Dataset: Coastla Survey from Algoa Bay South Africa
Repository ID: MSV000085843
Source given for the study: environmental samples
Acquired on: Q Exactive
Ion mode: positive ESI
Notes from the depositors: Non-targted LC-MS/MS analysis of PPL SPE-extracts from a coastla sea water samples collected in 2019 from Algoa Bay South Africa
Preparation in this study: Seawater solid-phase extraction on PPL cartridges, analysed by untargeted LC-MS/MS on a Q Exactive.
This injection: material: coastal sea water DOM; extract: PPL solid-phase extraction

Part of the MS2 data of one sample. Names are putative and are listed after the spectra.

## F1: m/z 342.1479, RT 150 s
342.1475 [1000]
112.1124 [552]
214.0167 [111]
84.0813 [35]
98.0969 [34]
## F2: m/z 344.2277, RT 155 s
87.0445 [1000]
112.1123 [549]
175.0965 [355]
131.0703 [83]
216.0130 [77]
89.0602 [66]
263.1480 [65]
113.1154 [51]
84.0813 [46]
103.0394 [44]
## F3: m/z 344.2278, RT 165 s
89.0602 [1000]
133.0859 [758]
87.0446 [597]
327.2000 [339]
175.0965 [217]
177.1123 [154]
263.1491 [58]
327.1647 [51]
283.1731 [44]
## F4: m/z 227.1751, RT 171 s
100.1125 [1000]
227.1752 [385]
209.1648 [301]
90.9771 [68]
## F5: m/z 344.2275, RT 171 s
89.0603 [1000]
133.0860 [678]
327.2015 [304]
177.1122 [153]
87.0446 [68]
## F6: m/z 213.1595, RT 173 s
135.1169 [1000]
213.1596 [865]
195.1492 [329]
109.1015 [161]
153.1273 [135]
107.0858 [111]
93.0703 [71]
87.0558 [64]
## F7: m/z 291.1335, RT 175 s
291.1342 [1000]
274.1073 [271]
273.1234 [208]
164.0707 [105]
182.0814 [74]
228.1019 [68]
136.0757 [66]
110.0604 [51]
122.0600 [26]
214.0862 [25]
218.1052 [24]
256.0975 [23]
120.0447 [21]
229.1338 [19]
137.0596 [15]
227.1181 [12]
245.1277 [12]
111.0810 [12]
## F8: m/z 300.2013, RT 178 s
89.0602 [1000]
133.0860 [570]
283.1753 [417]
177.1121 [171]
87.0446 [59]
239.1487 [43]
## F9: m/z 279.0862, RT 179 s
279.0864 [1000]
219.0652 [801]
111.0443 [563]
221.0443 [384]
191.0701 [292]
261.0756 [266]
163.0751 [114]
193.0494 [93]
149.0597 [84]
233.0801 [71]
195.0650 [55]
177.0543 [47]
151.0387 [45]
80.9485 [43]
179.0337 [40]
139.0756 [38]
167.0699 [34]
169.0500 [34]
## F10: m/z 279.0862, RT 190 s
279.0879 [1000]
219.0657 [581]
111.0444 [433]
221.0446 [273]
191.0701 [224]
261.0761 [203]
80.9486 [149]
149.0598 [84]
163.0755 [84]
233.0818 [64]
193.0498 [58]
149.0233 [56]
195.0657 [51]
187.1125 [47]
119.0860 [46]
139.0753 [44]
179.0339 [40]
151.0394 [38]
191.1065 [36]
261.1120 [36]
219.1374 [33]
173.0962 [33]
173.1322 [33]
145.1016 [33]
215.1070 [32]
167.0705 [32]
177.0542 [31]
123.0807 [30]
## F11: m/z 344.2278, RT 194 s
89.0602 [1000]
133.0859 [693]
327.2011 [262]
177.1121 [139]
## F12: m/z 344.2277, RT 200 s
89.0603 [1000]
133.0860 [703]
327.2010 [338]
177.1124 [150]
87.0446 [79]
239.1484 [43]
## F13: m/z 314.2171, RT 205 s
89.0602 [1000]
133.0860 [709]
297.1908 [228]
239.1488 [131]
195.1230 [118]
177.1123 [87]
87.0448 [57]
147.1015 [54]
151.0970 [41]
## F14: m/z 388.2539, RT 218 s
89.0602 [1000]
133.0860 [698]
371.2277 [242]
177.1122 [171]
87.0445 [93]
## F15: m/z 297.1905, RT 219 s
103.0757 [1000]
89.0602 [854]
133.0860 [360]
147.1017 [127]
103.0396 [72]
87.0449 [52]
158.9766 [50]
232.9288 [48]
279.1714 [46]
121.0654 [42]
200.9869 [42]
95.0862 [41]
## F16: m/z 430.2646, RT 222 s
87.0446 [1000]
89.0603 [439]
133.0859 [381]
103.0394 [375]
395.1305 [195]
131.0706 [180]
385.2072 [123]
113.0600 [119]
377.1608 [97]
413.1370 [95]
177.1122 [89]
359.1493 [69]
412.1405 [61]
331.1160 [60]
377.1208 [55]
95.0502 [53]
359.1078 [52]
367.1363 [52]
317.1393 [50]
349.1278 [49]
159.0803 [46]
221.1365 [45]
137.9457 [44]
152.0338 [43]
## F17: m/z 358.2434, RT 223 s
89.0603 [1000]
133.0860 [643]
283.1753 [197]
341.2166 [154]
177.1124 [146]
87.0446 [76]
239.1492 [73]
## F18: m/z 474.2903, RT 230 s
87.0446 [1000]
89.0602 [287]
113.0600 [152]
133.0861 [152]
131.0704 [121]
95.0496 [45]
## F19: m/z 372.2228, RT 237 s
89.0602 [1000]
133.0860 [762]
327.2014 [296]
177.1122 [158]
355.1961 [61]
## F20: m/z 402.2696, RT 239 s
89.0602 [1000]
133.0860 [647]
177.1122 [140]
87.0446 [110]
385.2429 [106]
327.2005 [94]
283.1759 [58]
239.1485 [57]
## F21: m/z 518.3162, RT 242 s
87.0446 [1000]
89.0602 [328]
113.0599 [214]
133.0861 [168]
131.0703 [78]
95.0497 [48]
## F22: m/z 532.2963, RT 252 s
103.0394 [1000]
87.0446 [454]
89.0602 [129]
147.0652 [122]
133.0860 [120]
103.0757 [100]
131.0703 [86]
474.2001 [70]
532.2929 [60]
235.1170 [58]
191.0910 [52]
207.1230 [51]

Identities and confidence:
F1 (342.1479): C15H23N3O4S, seen as [M+H]+; assigned to Sulpiride, CCN1CCCC1CNC(=O)c1cc(S(N)(=O)=O)ccc1OC. Class: Benzene and substituted derivatives.
Ranked candidates for C15H23N3O4S [M+H]+: Sulpiride, CCN1CCCC1CNC(=O)c1cc(S(N)(=O)=O)ccc1OC (0.97); not listed (0.03)
Annotated peaks: 84.0813 C5H10N+; 98.0969 C6H12N+; 112.1124 C7H14N+; 214.0167 C8H8NO4S+ (C7H16N2 lost); 342.1475 precursor
F2 (344.2277): The ion is C14H34NO8+. Class: Organooxygen compounds.
Annotated peaks: 87.0445 C4H7O2+; 89.0602 C4H9O2+; 103.0394 C4H7O3+; 131.0703 C6H11O3+; 175.0965 C8H15O4+ (C6H19NO4 lost)
F3 (344.2278): C14H30O8, seen as [M+NH4]+; assigned to heptaethylene glycol, OCCOCCOCCOCCOCCOCCOCCO. Class: Organooxygen compounds.
Ranked candidates for C14H30O8 [M+NH4]+: heptaethylene glycol, OCCOCCOCCOCCOCCOCCOCCO (0.93); not listed (0.07)
Annotated peaks: 87.0446 C4H7O2+; 89.0602 C4H9O2+; 133.0859 C6H13O3+; 175.0965 C8H15O4+ (C6H19NO4 lost); 177.1123 C8H17O4+ (C6H17NO4 lost); 263.1491 C12H23O6+ (C2H11NO2 lost)
F4 (227.1751): The ion is C12H23N2O2+.
Annotated peaks: 100.1125 C6H14N+ (C6H9NO2 lost); 209.1648 C12H21N2O+ (H2O lost); 227.1752 precursor
F5 (344.2275): C14H30O8, seen as [M+NH4]+; assigned to heptaethylene glycol, OCCOCCOCCOCCOCCOCCOCCO. Class: Organooxygen compounds.
Ranked candidates for C14H30O8 [M+NH4]+: heptaethylene glycol, OCCOCCOCCOCCOCCOCCOCCO (0.96); not listed (0.04)
Annotated peaks: 87.0446 C4H7O2+; 89.0603 C4H9O2+; 133.0860 C6H13O3+; 177.1122 C8H17O4+ (C6H17NO4 lost); 327.2015 C14H31O8+ (NH3 lost)
F6 (213.1595): The ion is C11H21N2O2+.
Annotated peaks: 87.0558 C3H7N2O+ (C8H14O lost); 93.0703 C7H9+ (C4H12N2O2 lost); 107.0858 C8H11+ (C3H10N2O2 lost); 109.1015 C8H13+ (C3H8N2O2 lost); 135.1169 C10H15+ (CH6N2O2 lost); 153.1273 C10H17O+ (CH4N2O lost); 195.1492 C11H19N2O+ (H2O lost); 213.1596 precursor
F7 (291.1335): The ion is C15H19N2O4+.
Annotated peaks: 110.0604 C6H8NO+ (C9H11NO3 lost); 111.0810 C7H11O+ (C8H8N2O3 lost); 120.0447 C7H6NO+ (C8H13NO3 lost); 122.0600 C7H8NO+ (C8H11NO3 lost); 136.0757 C8H10NO+ (C7H9NO3 lost); 137.0596 C8H9O2+ (C7H10N2O2 lost); 164.0707 C9H10NO2+ (C6H9NO2 lost); 182.0814 C9H12NO3+ (C6H7NO lost); 214.0862 C13H12NO2+ (C2H7NO2 lost); 227.1181 C14H15N2O+ (CH2O2 + H2O lost); 228.1019 C14H14NO2+ (CH5NO2 lost); 229.1338 C14H17N2O+ (CH2O3 lost); 256.0975 C15H14NO3+ (H2O + NH3 lost); 273.1234 C15H17N2O3+ (H2O lost); 274.1073 C15H16NO4+ (NH3 lost); 291.1342 precursor
F8 (300.2013): C12H26O7, seen as [M+NH4]+; assigned to Hexaethylene glycol, OCCOCCOCCOCCOCCOCCO.
Ranked candidates for C12H26O7 [M+NH4]+: Hexaethylene glycol, OCCOCCOCCOCCOCCOCCO (0.94); not listed (0.06)
Annotated peaks: 87.0446 C4H7O2+; 89.0602 C4H9O2+; 133.0860 C6H13O3+ (C6H17NO4 lost); 239.1487 C10H23O6+ (C2H7NO lost); 283.1753 C12H27O7+ (NH3 lost)
F9 (279.0862): The ion is C14H15O6+.
Annotated peaks: 111.0443 C6H7O2+ (C8H8O4 lost); 139.0756 C8H11O2+ (C6H4O4 lost); 149.0597 C9H9O2+ (C5H6O4 lost); 151.0387 C8H7O3+ (C6H8O3 lost); 163.0751 C10H11O2+ (C4H4O4 lost); 167.0699 C9H11O3+ (C5H4O3 lost); 169.0500 C8H9O4+ (C6H6O2 lost); 177.0543 C10H9O3+ (C4H6O3 lost); 179.0337 C9H7O4+ (C5H8O2 lost); 191.0701 C11H11O3+ (C3H4O3 lost); 193.0494 C10H9O4+ (C4H6O2 lost); 195.0650 C10H11O4+ (C4H4O2 lost); 219.0652 C12H11O4+ (C2H4O2 lost); 221.0443 C11H9O5+ (C3H6O lost); 261.0756 C14H13O5+ (H2O lost); 279.0864 precursor
F10 (279.0862): C14H15O6+; most likely C14H14O6 as [M+H]+. No structure assigned.
Annotated peaks: 111.0444 C6H7O2+ (C8H8O4 lost); 119.0860 C9H11+ (C5H4O6 lost); 123.0807 C8H11O+ (C6H4O5 lost); 139.0753 C8H11O2+ (C6H4O4 lost); 145.1016 C11H13+ (C3H2O6 lost); 149.0233 C8H5O3+ (C6H10O3 lost); 149.0598 C9H9O2+ (C5H6O4 lost); 151.0394 C8H7O3+ (C6H8O3 lost); 163.0755 C10H11O2+ (C4H4O4 lost); 167.0705 C9H11O3+ (C5H4O3 lost); 173.0962 C12H13O+ (C2H2O5 lost); 177.0542 C10H9O3+ (C4H6O3 lost); 179.0339 C9H7O4+ (C5H8O2 lost); 191.0701 C11H11O3+ (C3H4O3 lost); 191.1065 C12H15O2+ (C2O4 lost); 193.0498 C10H9O4+ (C4H6O2 lost); 195.0657 C10H11O4+ (C4H4O2 lost); 219.0657 C12H11O4+ (C2H4O2 lost); 221.0446 C11H9O5+ (C3H6O lost); 233.0818 C13H13O4+ (CH2O2 lost); 261.0761 C14H13O5+ (H2O lost); 279.0879 precursor
F11 (344.2278): C14H30O8, seen as [M+NH4]+; assigned to heptaethylene glycol, OCCOCCOCCOCCOCCOCCOCCO.
Ranked candidates for C14H30O8 [M+NH4]+: heptaethylene glycol, OCCOCCOCCOCCOCCOCCOCCO (0.96); not listed (0.04)
Annotated peaks: 89.0602 C4H9O2+; 133.0859 C6H13O3+; 177.1121 C8H17O4+ (C6H17NO4 lost); 327.2011 C14H31O8+ (NH3 lost)
F12 (344.2277): C14H30O8, seen as [M+NH4]+; assigned to heptaethylene glycol, OCCOCCOCCOCCOCCOCCOCCO. Class: Organooxygen compounds.
Ranked candidates for C14H30O8 [M+NH4]+: heptaethylene glycol, OCCOCCOCCOCCOCCOCCOCCO (0.96); not listed (0.04)
Annotated peaks: 87.0446 C4H7O2+; 89.0603 C4H9O2+; 133.0860 C6H13O3+; 177.1124 C8H17O4+ (C6H17NO4 lost)
F13 (314.2171): C13H32NO7+; most likely C13H28O7 as [M+NH4]+. No structure assigned. Class: Organooxygen compounds.
Ranked candidates for C13H28O7 [M+NH4]+: hexaethylene glycol monomethyl ether, COCCOCCOCCOCCOCCOCCO (0.30); OCCCOCCOCCOCCOCCOCCO (0.25); CC(O)COCCOCCOCCOCCOCCO (0.07); not listed (0.38)
Annotated peaks: 87.0448 C4H7O2+; 89.0602 C4H9O2+; 133.0860 C6H13O3+ (C7H19NO4 lost); 147.1015 C7H15O3+ (C6H17NO4 lost); 151.0970 C6H15O4+ (C7H17NO3 lost); 195.1230 C8H19O5+ (C5H13NO2 lost); 239.1488 C10H23O6+ (C3H9NO lost); 297.1908 C13H29O7+ (NH3 lost)
F14 (388.2539): C16H34O9, seen as [M+NH4]+; assigned to Octaethylene glycol, OCCOCCOCCOCCOCCOCCOCCOCCO. Class: Organooxygen compounds.
Ranked candidates for C16H34O9 [M+NH4]+: Octaethylene glycol, OCCOCCOCCOCCOCCOCCOCCOCCO (0.91); not listed (0.09)
Annotated peaks: 87.0445 C4H7O2+; 89.0602 C4H9O2+; 133.0860 C6H13O3+; 177.1122 C8H17O4+; 371.2277 C16H35O9+ (NH3 lost)
F15 (297.1905): C13H29O7+; most likely C13H28O7 as [M+H]+. No structure assigned.
Ranked candidates for C13H28O7 [M+H]+: hexaethylene glycol monomethyl ether, COCCOCCOCCOCCOCCOCCO (0.46); not listed (0.54)
Annotated peaks: 87.0449 C4H7O2+; 89.0602 C4H9O2+; 95.0862 C7H11+; 103.0396 C4H7O3+ (C9H22O4 lost); 103.0757 C5H11O2+ (C8H18O5 lost); 121.0654 C8H9O+ (C5H20O6 lost); 133.0860 C6H13O3+ (C7H16O4 lost); 147.1017 C7H15O3+ (C6H14O4 lost)
F16 (430.2646): C18H40NO10+; most likely C18H36O10 as [M+NH4]+. No structure assigned.
Annotated peaks: 87.0446 C4H7O2+; 89.0603 C4H9O2+; 95.0502 C6H7O+; 103.0394 C4H7O3+; 113.0600 C6H9O2+; 131.0706 C6H11O3+; 133.0859 C6H13O3+; 152.0338 C7H6NO3+; 159.0803 C11H11O+; 177.1122 C8H17O4+; 385.2072 C16H33O10+ (C2H7N lost)
F17 (358.2434): C15H36NO8+; most likely C15H32O8 as [M+NH4]+. No structure assigned. Class: Organooxygen compounds.
Ranked candidates for C15H32O8 [M+NH4]+: COCCOCCOCCOCCOCCOCCOCCO (0.30); OCCCOCCOCCOCCOCCOCCOCCO (0.19); CC(O)COCCOCCOCCOCCOCCOCCO (0.17); CC(CO)OCCOCCOCCOCCOCCOCCO (in silico) (0.03); not listed (0.31)
Annotated peaks: 87.0446 C4H7O2+; 89.0603 C4H9O2+; 133.0860 C6H13O3+; 177.1124 C8H17O4+ (C7H19NO4 lost); 239.1492 C10H23O6+ (C5H13NO2 lost); 283.1753 C12H27O7+ (C3H9NO lost)
F18 (474.2903): C20H44NO11+; most likely C20H40O11 as [M+NH4]+. No structure assigned. Class: Organooxygen compounds.
Ranked candidates for C20H40O11 [M+NH4]+: CC(=O)OCCOCCOCCOCCOCCOCCOCCOCCOCCO (in silico) (0.23); not listed (0.77)
Annotated peaks: 87.0446 C4H7O2+; 89.0602 C4H9O2+; 95.0496 C6H7O+; 113.0600 C6H9O2+; 131.0704 C6H11O3+; 133.0861 C6H13O3+
F19 (372.2228): C15H34NO9+; most likely C15H30O9 as [M+NH4]+. No structure assigned.
Ranked candidates for C15H30O9 [M+NH4]+: O=C(O)CCOCCOCCOCCOCCOCCOCCO (0.11); O=COCCOCCOCCOCCOCCOCCOCCO (in silico) (0.10); not listed (0.79)
Annotated peaks: 89.0602 C4H9O2+; 133.0860 C6H13O3+; 177.1122 C8H17O4+ (C7H17NO5 lost); 327.2014 C14H31O8+ (CH3NO lost); 355.1961 C15H31O9+ (NH3 lost)
F20 (402.2696): C17H40NO9+; most likely C17H36O9 as [M+NH4]+. No structure assigned. Class: Organooxygen compounds.
Annotated peaks: 87.0446 C4H7O2+; 89.0602 C4H9O2+; 133.0860 C6H13O3+; 177.1122 C8H17O4+; 239.1485 C10H23O6+ (C7H17NO3 lost); 283.1759 C12H27O7+ (C5H13NO2 lost); 385.2429 C17H37O9+ (NH3 lost)
F21 (518.3162): C22H48NO12+; most likely C22H44O12 as [M+NH4]+. No structure assigned. Class: Carboxylic acids and derivatives.
Ranked candidates for C22H44O12 [M+NH4]+: CC(=O)OCCOCCOCCOCCOCCOCCOCCOCCOCCOCCO (in silico) (0.21); COC(=O)CCOCCOCCOCCOCCOCCOCCOCCOCCOCCO (0.03); not listed (0.76)
Annotated peaks: 87.0446 C4H7O2+; 89.0602 C4H9O2+; 95.0497 C6H7O+; 113.0599 C6H9O2+; 131.0703 C6H11O3+; 133.0861 C6H13O3+
F22 (532.2963): C22H46NO13+; most likely C22H42O13 as [M+NH4]+. No structure assigned. Class: Carboxylic acids and derivatives.
Ranked candidates for C22H42O13 [M+NH4]+: COC(=O)CCOCCOCCOCCOCCOCCOCCOCCOCCOCC(=O)O (0.21); O=CCOCCOCCOCCOCCOCCOCCOCCOCCOCCOCC(=O)O (0.18); COC(=O)COCCOCCOCCOCCOCCOCCOCCOCCOCC(=O)OC (0.06); CC(=O)OCCOCCOCCOCCOCCOCCOCCOCCOCCOCC(=O)O (0.06); not listed (0.49)
Annotated peaks: 87.0446 C4H7O2+; 89.0602 C4H9O2+; 103.0394 C4H7O3+; 103.0757 C5H11O2+; 131.0703 C6H11O3+; 133.0860 C6H13O3+; 147.0652 C6H11O4+; 191.0910 C8H15O5+; 207.1230 C9H19O5+; 532.2929 precursor
